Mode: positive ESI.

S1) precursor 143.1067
(83.0873,6) (85.0635,12)(C5H9O+ (loss of C3H6O)) (97.0669,10) (97.1008,19)(C7H13+ (loss of CH2O2)) (107.0845,6)(C8H11+ (loss of 2 H2O))
(115.0711,5) (125.0960,69)(C8H13O+ (loss of H2O)) (125.9880,6) (126.0992,7) (143.1064,100)(C8H15O2+ precursor)
Call: C8H15O2+; most likely C8H14O2 as [M+H]+. No structure assigned. Likely class: Lactones. Confidence 0.94. RT 83 s.
Candidates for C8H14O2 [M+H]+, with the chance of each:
  CCCC1CCCC(=O)O1 20%
  gamma-Octanolactone, CCCCC1CCC(=O)O1 12%
  not listed 68%

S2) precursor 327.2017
(89.0590,40)(C4H9O2+ (piece *CCOCCO)) (133.0855,65)(C6H13O3+ (piece *CCOCCOCCO)) (134.0896,6) (149.0983,8) (177.1129,39)(C8H17O4+ (piece *CCOCCOCCOCCO))
(178.1188,6) (221.1391,13)(C10H21O5+ (piece *CCOCCOCCOCCOCCO)) (239.1483,7)(C10H23O6+ (piece *OCCOCCOCCOCCOCCO)) (283.1751,6)(C12H27O7+ (loss of C2H4O)) (327.2022,100)(C14H31O8+ precursor)
Call: heptaethylene glycol, OCCOCCOCCOCCOCCOCCOCCO; C14H30O8, [M+H]+. No standard was run. Likely class: Organooxygen compounds. Confidence 0.91. RT 162 s.
Candidates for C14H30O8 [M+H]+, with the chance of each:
  heptaethylene glycol, OCCOCCOCCOCCOCCOCCOCCO 91%
  not listed 9%

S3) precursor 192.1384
(91.0530,7)(C7H7+) (93.0669,4) (100.0739,4) (105.0692,3)(C8H9+ (loss of C4H9NO)) (119.0492,36)(C8H7O+ (loss of C4H11N))
(119.0827,6) (135.1176,7)(C10H15+ (loss of C2H3NO)) (167.9772,5) (175.1473,4) (192.1380,100)(C12H18NO+ precursor)
Call: Ion formula C12H18NO+; adduct and structure open. Confidence 0.99. RT 268 s.

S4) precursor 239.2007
(83.0828,26) (95.0852,55)(C7H11+) (109.1012,48)(C8H13+) (183.1376,35)(C11H19O2+ (loss of C4H8)) (193.1950,77)(C14H25+ (loss of CH2O2))
(203.1806,79)(C15H23+ (loss of 2 H2O)) (221.1893,80)(C15H25O+ (loss of H2O)) (222.1928,26) (224.1270,28) (239.1998,100)(C15H27O2+ precursor)
Call: Ion formula C15H27O2+; adduct and structure open. Confidence 0.98. RT 353 s.

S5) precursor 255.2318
(121.1013,19)(C9H13+) (125.0956,19)(C8H13O+) (135.1181,30) (149.1330,27) (153.1276,20)(C10H17O+)
(163.1485,21) (167.1416,34) (219.2099,100)(C16H27+ (loss of 2 H2O)) (237.2212,79)(C16H29O+ (loss of H2O)) (255.2310,36)(C16H31O2+ precursor)
Call: Ion formula C16H31O2+; adduct and structure open. Confidence 1.00. RT 361 s.

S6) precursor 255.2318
(95.0853,48)(C7H11+) (97.0625,27) (123.1178,27)(C9H15+) (125.0959,56)(C8H13O+) (135.1161,45)(C10H15+)
(137.1322,29)(C10H17+) (219.2102,100)(C16H27+ (loss of 2 H2O)) (237.1851,73) (237.2222,81)(C16H29O+ (loss of H2O)) (255.2301,32)(C16H31O2+ precursor)
Call: Ion formula C16H31O2+; adduct and structure open. Confidence 0.99. RT 368 s.

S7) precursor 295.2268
(133.1063,16) (135.1155,32)(C10H15+) (151.1086,25) (161.1336,18)(C12H17+) (179.1437,74)(C12H19O+)
(180.1456,20) (209.1199,18) (277.2158,100)(C18H29O2+ (loss of H2O)) (278.2261,36) (295.2253,22)(C18H31O3+ precursor)
Call: C18H31O3+; most likely C18H30O3 as [M+H]+. No structure assigned. Confidence 0.90. RT 382 s.

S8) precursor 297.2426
(95.0848,22)(C7H11+) (109.1006,30)(C8H13+) (123.1176,17)(C9H15+) (155.1437,18)(C10H19O+) (169.1226,39)(C10H17O2+)
(183.1384,74)(C11H19O2+) (184.1380,18) (251.2364,20)(C17H31O+ (loss of CH2O2)) (279.2322,100)(C18H31O2+ (loss of H2O)) (280.2355,31)
Call: Ion formula C18H33O3+; adduct and structure open. Confidence 1.00. RT 399 s.

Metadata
Source given for the study: environmental samples
Acquired on: maXis
This injection: material: house surface swab; setting: houses along an urbanization gradient, Amazon
Study: Amazon urbanization - housing analysis
Accession: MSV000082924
